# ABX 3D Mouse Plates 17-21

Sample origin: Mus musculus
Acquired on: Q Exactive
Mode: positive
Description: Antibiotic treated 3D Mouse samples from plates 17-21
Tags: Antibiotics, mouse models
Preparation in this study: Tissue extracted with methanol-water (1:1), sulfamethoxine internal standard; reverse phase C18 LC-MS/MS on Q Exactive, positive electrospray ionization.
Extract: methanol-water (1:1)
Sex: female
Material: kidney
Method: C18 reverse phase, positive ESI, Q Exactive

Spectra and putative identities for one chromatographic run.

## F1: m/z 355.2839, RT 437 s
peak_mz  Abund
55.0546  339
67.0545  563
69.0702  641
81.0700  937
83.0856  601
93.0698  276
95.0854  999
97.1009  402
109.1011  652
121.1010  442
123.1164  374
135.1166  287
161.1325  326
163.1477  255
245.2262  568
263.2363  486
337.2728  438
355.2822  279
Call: Likely formula C21H38O4 ([M+H]+, ion C21H39O4+).
Assigned peaks: 55.0546 C4H7+; 67.0545 C5H7+; 69.0702 C5H9+; 81.0700 C6H9+; 83.0856 C6H11+; 93.0698 C7H9+; 95.0854 C7H11+; 97.1009 C7H13+; 109.1011 C8H13+; 121.1010 C9H13+; 123.1164 C9H15+; 135.1166 C10H15+; 161.1325 C12H17+; 163.1477 C12H19+; 245.2262 C18H29+; 263.2363 C18H31O+ (C3H8O3 lost); 337.2728 C21H37O3+ (H2O lost); 355.2822 precursor

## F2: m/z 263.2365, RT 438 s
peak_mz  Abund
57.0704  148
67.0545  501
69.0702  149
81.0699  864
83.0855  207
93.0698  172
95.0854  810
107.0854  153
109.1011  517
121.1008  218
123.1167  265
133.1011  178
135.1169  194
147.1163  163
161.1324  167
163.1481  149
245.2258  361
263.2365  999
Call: The ion is C18H31O+.
Assigned peaks: 57.0704 C4H9+; 67.0545 C5H7+; 69.0702 C5H9+; 81.0699 C6H9+; 83.0855 C6H11+; 93.0698 C7H9+; 95.0854 C7H11+; 107.0854 C8H11+; 109.1011 C8H13+; 121.1008 C9H13+; 123.1167 C9H15+; 133.1011 C10H13+; 135.1169 C10H15+; 147.1163 C11H15+; 161.1324 C12H17+; 163.1481 C12H19+; 245.2258 C18H29+ (H2O lost); 263.2365 precursor

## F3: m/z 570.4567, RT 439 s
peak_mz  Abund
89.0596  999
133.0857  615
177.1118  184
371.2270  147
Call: Likely formula C29H60O9 ([M+NH4]+, ion C29H64NO9+). Likely class: Organooxygen compounds.
Assigned peaks: 89.0596 C4H9O2+; 133.0857 C6H13O3+; 177.1118 C8H17O4+; 371.2270 C16H35O9+
Possible structures for C29H60O9 [M+NH4]+ (probability): 0.26 CCCCCCCCCCCC(C)OCCOCCOCCOCCOCCOCCOCCOCCO; 0.14 CCCCCCCCCCCCCOCCOCCOCCOCCOCCOCCOCCOCCO; 0.04 CCCCCCCCCCC(CC)OCCOCCOCCOCCOCCOCCOCCOCCO (in silico); 0.03 CCCCCCC(CCCCCC)OCCOCCOCCOCCOCCOCCOCCOCCO (in silico); 0.53 something else

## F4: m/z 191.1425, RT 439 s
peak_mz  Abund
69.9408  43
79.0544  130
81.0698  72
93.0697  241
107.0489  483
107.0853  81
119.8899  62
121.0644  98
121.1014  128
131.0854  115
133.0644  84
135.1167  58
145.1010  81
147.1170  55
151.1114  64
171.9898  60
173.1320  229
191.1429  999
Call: The ion is C13H19O+.
Assigned peaks: 79.0544 C6H7+; 81.0698 C6H9+; 93.0697 C7H9+ (C6H10O lost); 107.0489 C7H7O+ (C6H12 lost); 107.0853 C8H11+ (C5H8O lost); 121.0644 C8H9O+ (C5H10 lost); 121.1014 C9H13+ (C4H6O lost); 131.0854 C10H11+ (C3H8O lost); 133.0644 C9H9O+ (C4H10 lost); 135.1167 C10H15+ (C3H4O lost); 145.1010 C11H13+ (C2H6O lost); 147.1170 C11H15+ (C2H4O lost); 151.1114 C10H15O+ (C3H4 lost); 173.1320 C13H17+ (H2O lost); 191.1429 precursor

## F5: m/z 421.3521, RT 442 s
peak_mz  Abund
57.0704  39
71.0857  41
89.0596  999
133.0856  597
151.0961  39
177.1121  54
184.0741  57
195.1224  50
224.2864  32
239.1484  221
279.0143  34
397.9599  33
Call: Likely formula C23H48O6 ([M+H]+, ion C23H49O6+).
Assigned peaks: 71.0857 C5H11+; 195.1224 C8H19O5+; 239.1484 C10H23O6+
Possible structures for C23H48O6 [M+H]+ (probability): 0.16 2-[2-[2-[2-(2-tridecoxyethoxy)ethoxy]ethoxy]ethoxy]ethanol, CCCCCCCCCCCCCOCCOCCOCCOCCOCCO; 0.08 CCCCCCCCCCCC(C)OCCOCCOCCOCCOCCO (in silico); 0.76 something else

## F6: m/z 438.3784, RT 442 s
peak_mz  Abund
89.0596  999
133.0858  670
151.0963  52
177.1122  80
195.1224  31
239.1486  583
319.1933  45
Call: Likely formula C23H48O6 ([M+NH4]+, ion C23H52NO6+).
Assigned peaks: 151.0963 C6H15O4+; 239.1486 C10H23O6+
Possible structures for C23H48O6 [M+NH4]+ (probability): 0.14 2-[2-[2-[2-(2-tridecoxyethoxy)ethoxy]ethoxy]ethoxy]ethanol, CCCCCCCCCCCCCOCCOCCOCCOCCOCCO; 0.09 CCCCCCCCCCCC(C)OCCOCCOCCOCCOCCO (in silico); 0.03 CCCCCCCC(CCCCC)OCCOCCOCCOCCOCCO; 0.74 something else

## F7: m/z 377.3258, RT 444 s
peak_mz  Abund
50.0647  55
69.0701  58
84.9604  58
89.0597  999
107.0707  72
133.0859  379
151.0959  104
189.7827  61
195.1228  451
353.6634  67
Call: Likely formula C21H44O5 ([M+H]+, ion C21H45O5+).
Assigned peaks: 69.0701 C5H9+; 107.0707 C4H11O3+; 151.0959 C6H15O4+; 195.1228 C8H19O5+
Possible structures for C21H44O5 [M+H]+ (probability): 0.46 2-[2-[2-(2-tridecoxyethoxy)ethoxy]ethoxy]ethanol, CCCCCCCCCCCCCOCCOCCOCCOCCO; 0.03 2-[2-[2-[2-(11-methyldodecoxy)ethoxy]ethoxy]ethoxy]ethanol, CC(C)CCCCCCCCCCOCCOCCOCCOCCO; 0.51 something else

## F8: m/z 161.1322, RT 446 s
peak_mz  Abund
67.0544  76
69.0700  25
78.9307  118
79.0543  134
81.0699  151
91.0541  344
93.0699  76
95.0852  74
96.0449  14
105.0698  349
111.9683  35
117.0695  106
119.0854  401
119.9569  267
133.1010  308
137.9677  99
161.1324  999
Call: The ion is C12H17+.
Assigned peaks: 67.0544 C5H7+ (C7H10 lost); 69.0700 C5H9+ (C7H8 lost); 79.0543 C6H7+ (C6H10 lost); 81.0699 C6H9+ (C6H8 lost); 91.0541 C7H7+ (C5H10 lost); 93.0699 C7H9+ (C5H8 lost); 95.0852 C7H11+ (C5H6 lost); 105.0698 C8H9+ (C4H8 lost); 117.0695 C9H9+ (C3H8 lost); 119.0854 C9H11+ (C3H6 lost); 133.1010 C10H13+ (C2H4 lost); 161.1324 precursor

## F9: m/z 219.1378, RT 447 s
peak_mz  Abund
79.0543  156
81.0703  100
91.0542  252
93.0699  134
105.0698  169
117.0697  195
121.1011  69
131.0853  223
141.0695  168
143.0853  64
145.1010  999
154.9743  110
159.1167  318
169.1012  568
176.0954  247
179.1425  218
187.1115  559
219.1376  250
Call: The ion is C14H19O2+.
Assigned peaks: 79.0543 C6H7+; 81.0703 C6H9+; 91.0542 C7H7+; 93.0699 C7H9+; 105.0698 C8H9+; 117.0697 C9H9+; 121.1011 C9H13+ (C5H6O2 lost); 131.0853 C10H11+ (C4H8O2 lost); 141.0695 C11H9+ (C3H10O2 lost); 143.0853 C11H11+ (C3H8O2 lost); 145.1010 C11H13+ (C3H6O2 lost); 159.1167 C12H15+ (C2H4O2 lost); 169.1012 C13H13+ (CH6O2 lost); 187.1115 C13H15O+ (CH4O lost); 219.1376 precursor

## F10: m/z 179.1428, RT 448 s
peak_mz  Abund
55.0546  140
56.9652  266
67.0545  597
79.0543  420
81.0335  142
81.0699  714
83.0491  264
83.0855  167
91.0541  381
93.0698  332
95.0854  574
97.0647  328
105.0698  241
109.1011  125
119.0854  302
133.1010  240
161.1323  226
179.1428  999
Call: The ion is C12H19O+.
Assigned peaks: 55.0546 C4H7+; 67.0545 C5H7+; 79.0543 C6H7+; 81.0335 C5H5O+ (C7H14 lost); 81.0699 C6H9+ (C6H10O lost); 83.0491 C5H7O+ (C7H12 lost); 83.0855 C6H11+ (C6H8O lost); 91.0541 C7H7+ (C5H12O lost); 93.0698 C7H9+ (C5H10O lost); 95.0854 C7H11+ (C5H8O lost); 97.0647 C6H9O+ (C6H10 lost); 105.0698 C8H9+ (C4H10O lost); 109.1011 C8H13+ (C4H6O lost); 119.0854 C9H11+ (C3H8O lost); 133.1010 C10H13+ (C2H6O lost); 161.1323 C12H17+ (H2O lost); 179.1428 precursor

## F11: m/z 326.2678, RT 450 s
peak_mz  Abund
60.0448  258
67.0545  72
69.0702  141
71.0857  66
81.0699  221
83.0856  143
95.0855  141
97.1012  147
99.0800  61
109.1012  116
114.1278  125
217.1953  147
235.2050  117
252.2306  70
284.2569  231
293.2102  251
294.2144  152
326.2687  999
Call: The ion is C19H36NO3+.
Assigned peaks: 60.0448 C2H6NO+; 67.0545 C5H7+; 69.0702 C5H9+; 71.0857 C5H11+; 81.0699 C6H9+; 83.0856 C6H11+; 95.0855 C7H11+; 97.1012 C7H13+; 99.0800 C6H11O+; 109.1012 C8H13+; 114.1278 C7H16N+; 217.1953 C16H25+; 235.2050 C16H27O+ (C3H9NO2 lost); 326.2687 precursor

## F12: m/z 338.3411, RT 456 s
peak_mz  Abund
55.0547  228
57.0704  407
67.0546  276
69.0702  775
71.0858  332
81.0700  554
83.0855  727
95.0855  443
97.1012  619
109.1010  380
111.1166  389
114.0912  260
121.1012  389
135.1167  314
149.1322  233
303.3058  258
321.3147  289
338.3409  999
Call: Lipid FA 22:1 amide (C22H43NO, [M+H]+), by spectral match. Double-bond position and branching are not determined.
Assigned peaks: 55.0547 C4H7+; 57.0704 C4H9+; 67.0546 C5H7+; 69.0702 C5H9+; 71.0858 C5H11+; 81.0700 C6H9+; 83.0855 C6H11+; 95.0855 C7H11+; 97.1012 C7H13+; 109.1010 C8H13+; 111.1166 C8H15+; 114.0912 C6H12NO+; 121.1012 C9H13+; 135.1167 C10H15+; 149.1322 C11H17+; 321.3147 C22H41O+ (NH3 lost); 338.3409 precursor

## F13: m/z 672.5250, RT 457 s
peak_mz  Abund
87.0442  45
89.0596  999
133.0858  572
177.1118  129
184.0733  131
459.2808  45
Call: Likely formula C34H70O11 ([M+NH4]+, ion C34H74NO11+).
Assigned peaks: 87.0442 C4H7O2+; 89.0596 C4H9O2+; 133.0858 C6H13O3+; 177.1118 C8H17O4+; 184.0733 C9H12O4+•; 459.2808 C20H43O11+
Possible structures for C34H70O11 [M+NH4]+ (probability): 0.28 CCCCCCCCCCCCCCOCCOCCOCCOCCOCCOCCOCCOCCOCCOCCO; 0.05 CCCCCCCCCCCCC(C)OCCOCCOCCOCCOCCOCCOCCOCCOCCOCCO (in silico); 0.67 something else

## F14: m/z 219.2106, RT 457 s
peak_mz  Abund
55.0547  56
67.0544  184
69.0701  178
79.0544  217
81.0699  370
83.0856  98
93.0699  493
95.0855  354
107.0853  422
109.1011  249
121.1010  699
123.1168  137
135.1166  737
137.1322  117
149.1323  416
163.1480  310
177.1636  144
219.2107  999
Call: The ion is C16H27+.
Assigned peaks: 55.0547 C4H7+; 67.0544 C5H7+; 69.0701 C5H9+; 79.0544 C6H7+; 81.0699 C6H9+; 83.0856 C6H11+; 93.0699 C7H9+; 95.0855 C7H11+; 107.0853 C8H11+; 109.1011 C8H13+; 121.1010 C9H13+ (C7H14 lost); 123.1168 C9H15+ (C7H12 lost); 135.1166 C10H15+ (C6H12 lost); 137.1322 C10H17+ (C6H10 lost); 149.1323 C11H17+ (C5H10 lost); 163.1480 C12H19+ (C4H8 lost); 177.1636 C13H21+ (C3H6 lost); 219.2107 precursor

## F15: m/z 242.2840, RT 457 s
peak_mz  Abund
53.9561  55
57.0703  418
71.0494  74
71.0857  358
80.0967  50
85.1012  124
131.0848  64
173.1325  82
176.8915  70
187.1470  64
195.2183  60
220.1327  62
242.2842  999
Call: The ion is C16H36N+.
Assigned peaks: 57.0703 C4H9+; 71.0857 C5H11+; 85.1012 C6H13+; 242.2842 precursor

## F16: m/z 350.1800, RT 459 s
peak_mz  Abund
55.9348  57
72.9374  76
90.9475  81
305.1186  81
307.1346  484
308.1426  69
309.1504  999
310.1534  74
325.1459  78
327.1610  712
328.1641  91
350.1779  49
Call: No confident match or formula.

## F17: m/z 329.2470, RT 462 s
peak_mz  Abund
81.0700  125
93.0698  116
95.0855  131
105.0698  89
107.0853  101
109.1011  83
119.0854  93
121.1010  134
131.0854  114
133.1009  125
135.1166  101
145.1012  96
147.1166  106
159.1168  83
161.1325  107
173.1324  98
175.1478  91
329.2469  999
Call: The ion is C22H33O2+. Likely class: Fatty Acyls.
Assigned peaks: 81.0700 C6H9+; 93.0698 C7H9+; 95.0855 C7H11+; 105.0698 C8H9+; 107.0853 C8H11+; 109.1011 C8H13+; 119.0854 C9H11+; 121.1010 C9H13+; 131.0854 C10H11+; 133.1009 C10H13+; 135.1166 C10H15+; 145.1012 C11H13+; 147.1166 C11H15+; 159.1168 C12H15+; 161.1325 C12H17+; 173.1324 C13H17+; 175.1478 C13H19+; 329.2469 precursor

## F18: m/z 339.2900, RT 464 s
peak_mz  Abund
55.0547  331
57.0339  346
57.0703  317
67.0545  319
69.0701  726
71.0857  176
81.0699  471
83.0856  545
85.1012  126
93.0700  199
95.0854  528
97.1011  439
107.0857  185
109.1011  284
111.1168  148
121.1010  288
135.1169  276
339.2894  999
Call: The ion is C21H39O3+.
Assigned peaks: 55.0547 C4H7+; 57.0339 C3H5O+; 57.0703 C4H9+; 67.0545 C5H7+; 69.0701 C5H9+; 71.0857 C5H11+; 81.0699 C6H9+; 83.0856 C6H11+; 85.1012 C6H13+; 93.0700 C7H9+; 95.0854 C7H11+; 97.1011 C7H13+; 107.0857 C8H11+; 109.1011 C8H13+; 111.1168 C8H15+; 121.1010 C9H13+; 135.1169 C10H15+; 339.2894 precursor

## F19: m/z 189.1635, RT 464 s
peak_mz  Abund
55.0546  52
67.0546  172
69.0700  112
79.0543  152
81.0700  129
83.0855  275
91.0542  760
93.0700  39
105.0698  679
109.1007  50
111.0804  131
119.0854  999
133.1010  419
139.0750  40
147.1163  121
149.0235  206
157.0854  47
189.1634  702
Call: The ion is C14H21+.
Assigned peaks: 55.0546 C4H7+; 67.0546 C5H7+; 69.0700 C5H9+; 79.0543 C6H7+; 81.0700 C6H9+; 83.0855 C6H11+; 91.0542 C7H7+ (C7H14 lost); 105.0698 C8H9+ (C6H12 lost); 109.1007 C8H13+ (C6H8 lost); 119.0854 C9H11+ (C5H10 lost); 133.1010 C10H13+ (C4H8 lost); 147.1163 C11H15+ (C3H6 lost); 189.1634 precursor
Possible structures for C14H22O [M+H-H2O]+ (probability): 0.05 C=CC=CC=CC=CC(O)CCCCC (in silico); 0.95 something else

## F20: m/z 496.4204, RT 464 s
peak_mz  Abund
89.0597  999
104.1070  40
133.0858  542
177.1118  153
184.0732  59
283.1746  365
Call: Likely formula C26H54O7 ([M+NH4]+, ion C26H58NO7+).
Assigned peaks: 283.1746 C12H27O7+
Possible structures for C26H54O7 [M+NH4]+ (probability): 0.30 3,6,9,12,15,18-Hexaoxadotriacontan-1-ol, CCCCCCCCCCCCCCOCCOCCOCCOCCOCCOCCO; 0.07 CCCCCCCCCCCCC(C)OCCOCCOCCOCCOCCOCCO (in silico); 0.63 something else

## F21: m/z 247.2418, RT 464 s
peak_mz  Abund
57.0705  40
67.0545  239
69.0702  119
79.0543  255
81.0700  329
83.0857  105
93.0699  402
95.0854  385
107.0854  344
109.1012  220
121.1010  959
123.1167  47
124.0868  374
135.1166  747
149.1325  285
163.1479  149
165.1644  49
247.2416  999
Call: The ion is C18H31+.
Assigned peaks: 57.0705 C4H9+; 67.0545 C5H7+; 69.0702 C5H9+; 79.0543 C6H7+; 81.0700 C6H9+; 83.0857 C6H11+; 93.0699 C7H9+; 95.0854 C7H11+; 107.0854 C8H11+; 109.1012 C8H13+; 121.1010 C9H13+; 123.1167 C9H15+; 135.1166 C10H15+; 149.1325 C11H17+ (C7H14 lost); 163.1479 C12H19+ (C6H12 lost); 165.1644 C12H21+ (C6H10 lost); 247.2416 precursor

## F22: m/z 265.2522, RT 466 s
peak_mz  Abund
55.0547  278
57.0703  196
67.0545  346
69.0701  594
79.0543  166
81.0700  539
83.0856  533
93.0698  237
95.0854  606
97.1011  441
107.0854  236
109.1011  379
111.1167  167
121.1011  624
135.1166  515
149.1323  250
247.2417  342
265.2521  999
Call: The ion is C18H33O+.
Assigned peaks: 55.0547 C4H7+; 57.0703 C4H9+; 67.0545 C5H7+; 69.0701 C5H9+; 79.0543 C6H7+; 81.0700 C6H9+; 83.0856 C6H11+; 93.0698 C7H9+; 95.0854 C7H11+; 97.1011 C7H13+; 107.0854 C8H11+; 109.1011 C8H13+; 111.1167 C8H15+; 121.1011 C9H13+; 135.1166 C10H15+; 149.1323 C11H17+; 247.2417 C18H31+ (H2O lost); 265.2521 precursor

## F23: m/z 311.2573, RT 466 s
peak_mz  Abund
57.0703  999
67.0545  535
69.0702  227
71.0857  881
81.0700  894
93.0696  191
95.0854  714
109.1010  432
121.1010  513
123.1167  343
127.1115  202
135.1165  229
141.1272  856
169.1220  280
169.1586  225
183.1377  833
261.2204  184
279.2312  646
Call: The ion is C19H35O3+.
Assigned peaks: 57.0703 C4H9+; 67.0545 C5H7+; 69.0702 C5H9+; 71.0857 C5H11+; 81.0700 C6H9+; 93.0696 C7H9+; 95.0854 C7H11+; 109.1010 C8H13+; 121.1010 C9H13+; 123.1167 C9H15+; 127.1115 C8H15O+; 135.1165 C10H15+; 141.1272 C9H17O+; 169.1220 C10H17O2+; 169.1586 C11H21O+; 183.1377 C11H19O2+; 261.2204 C18H29O+ (CH6O2 lost); 279.2312 C18H31O2+ (CH4O lost)

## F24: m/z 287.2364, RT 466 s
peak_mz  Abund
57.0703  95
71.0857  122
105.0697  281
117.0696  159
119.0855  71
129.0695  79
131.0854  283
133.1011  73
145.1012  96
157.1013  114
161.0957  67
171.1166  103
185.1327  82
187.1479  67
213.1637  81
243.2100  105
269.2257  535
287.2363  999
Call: The ion is C20H31O+.
Assigned peaks: 57.0703 C4H9+; 71.0857 C5H11+; 105.0697 C8H9+; 117.0696 C9H9+; 119.0855 C9H11+; 129.0695 C10H9+; 131.0854 C10H11+; 133.1011 C10H13+; 145.1012 C11H13+; 157.1013 C12H13+; 161.0957 C11H13O+; 171.1166 C13H15+; 185.1327 C14H17+; 187.1479 C14H19+; 213.1637 C16H21+ (C4H10O lost); 243.2100 C18H27+ (C2H4O lost); 269.2257 C20H29+ (H2O lost); 287.2363 precursor

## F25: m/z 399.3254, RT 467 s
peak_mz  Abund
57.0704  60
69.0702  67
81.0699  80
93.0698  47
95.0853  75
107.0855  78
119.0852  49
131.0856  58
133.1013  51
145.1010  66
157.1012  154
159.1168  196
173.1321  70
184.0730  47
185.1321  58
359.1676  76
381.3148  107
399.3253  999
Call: The ion is C27H43O2+. Likely class: Steroids and steroid derivatives.
Assigned peaks: 57.0704 C4H9+; 69.0702 C5H9+; 81.0699 C6H9+; 93.0698 C7H9+; 95.0853 C7H11+; 107.0855 C8H11+; 119.0852 C9H11+; 131.0856 C10H11+; 133.1013 C10H13+; 145.1010 C11H13+; 157.1012 C12H13+; 159.1168 C12H15+; 173.1321 C13H17+; 185.1321 C14H17+; 381.3148 C27H41O+ (H2O lost); 399.3253 precursor

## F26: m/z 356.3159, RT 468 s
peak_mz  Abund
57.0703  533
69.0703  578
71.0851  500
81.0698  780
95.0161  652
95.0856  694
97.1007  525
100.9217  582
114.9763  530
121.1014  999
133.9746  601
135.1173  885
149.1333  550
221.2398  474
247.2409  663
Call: The ion is C21H42NO3+.
Assigned peaks: 57.0703 C4H9+; 69.0703 C5H9+; 71.0851 C5H11+; 81.0698 C6H9+; 95.0856 C7H11+; 97.1007 C7H13+; 121.1014 C9H13+; 135.1173 C10H15+; 149.1333 C11H17+; 247.2409 C18H31+

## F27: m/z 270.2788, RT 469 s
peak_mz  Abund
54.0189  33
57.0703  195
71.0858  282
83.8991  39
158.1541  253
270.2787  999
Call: Likely formula C17H35NO ([M+H]+, ion C17H36NO+).
Assigned peaks: 57.0703 C4H9+; 71.0858 C5H11+; 158.1541 C9H20NO+; 270.2787 precursor
Possible structures for C17H35NO [M+H]+ (probability): 0.28 N,N-bis(2-ethylhexyl)formamide, CCCCC(CC)CN(C=O)CC(CC)CCCC; 0.06 N,N-dioctylformamide, CCCCCCCCN(C=O)CCCCCCCC; 0.04 N-octylnonanamide, CCCCCCCCNC(=O)CCCCCCCC; 0.62 something else

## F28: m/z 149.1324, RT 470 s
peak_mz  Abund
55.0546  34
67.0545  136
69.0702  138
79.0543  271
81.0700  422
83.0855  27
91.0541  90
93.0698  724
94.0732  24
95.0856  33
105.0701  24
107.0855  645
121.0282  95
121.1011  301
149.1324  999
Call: The ion is C11H17+.
Assigned peaks: 55.0546 C4H7+ (C7H10 lost); 67.0545 C5H7+ (C6H10 lost); 69.0702 C5H9+ (C6H8 lost); 79.0543 C6H7+ (C5H10 lost); 81.0700 C6H9+ (C5H8 lost); 91.0541 C7H7+ (C4H10 lost); 93.0698 C7H9+ (C4H8 lost); 95.0856 C7H11+ (C4H6 lost); 107.0855 C8H11+ (C3H6 lost); 121.1011 C9H13+ (C2H4 lost); 149.1324 precursor

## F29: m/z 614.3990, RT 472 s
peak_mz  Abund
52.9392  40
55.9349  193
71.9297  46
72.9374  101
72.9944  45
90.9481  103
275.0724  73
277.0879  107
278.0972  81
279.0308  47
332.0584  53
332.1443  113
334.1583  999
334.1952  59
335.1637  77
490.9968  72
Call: No annotation.
